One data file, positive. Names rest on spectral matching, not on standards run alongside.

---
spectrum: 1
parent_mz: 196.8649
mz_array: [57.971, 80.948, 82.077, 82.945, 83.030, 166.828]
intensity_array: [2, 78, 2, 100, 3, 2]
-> Unassigned. Eluted at 76 s.

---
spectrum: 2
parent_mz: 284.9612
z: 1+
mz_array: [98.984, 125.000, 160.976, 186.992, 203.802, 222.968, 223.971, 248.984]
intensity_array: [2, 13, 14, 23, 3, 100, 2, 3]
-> Level 2: Tris(2-chloroethyl) phosphate | C6H12Cl3O4P | [M+H]+ | ClCCOP(=O)(OCCCl)OCCCl. Eluted at 96 s.
Fragment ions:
248.984 C6H12Cl2O4P+ (HCl lost)

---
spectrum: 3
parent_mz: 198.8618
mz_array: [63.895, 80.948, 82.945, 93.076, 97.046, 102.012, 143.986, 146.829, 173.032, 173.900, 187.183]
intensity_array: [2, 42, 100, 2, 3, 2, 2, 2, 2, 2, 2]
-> No annotation. Eluted at 85 s.

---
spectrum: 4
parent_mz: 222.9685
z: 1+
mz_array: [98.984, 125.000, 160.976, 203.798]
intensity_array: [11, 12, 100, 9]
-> Ion formula C4H10Cl2O4P+; adduct and structure open. Possibly formed in the source. (p = 0.95). Eluted at 60 s.

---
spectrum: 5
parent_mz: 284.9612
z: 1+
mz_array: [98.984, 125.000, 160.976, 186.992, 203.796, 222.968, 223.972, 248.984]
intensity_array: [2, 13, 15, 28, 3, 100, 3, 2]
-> Putatively Tris(2-chloroethyl) phosphate (C6H12Cl3O4P, [M+H]+): O=P(OCCCl)(OCCCl)OCCCl. Eluted at 102 s.
Fragment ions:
248.984 C6H12Cl2O4P+ (HCl lost)

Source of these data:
Organism or sample type: Chrysotila carterae
Instrument: LTQ Orbitrap
This injection: extract: ethyl acetate; material: microalgal culture extract; strain: CCAP 961-5
Project: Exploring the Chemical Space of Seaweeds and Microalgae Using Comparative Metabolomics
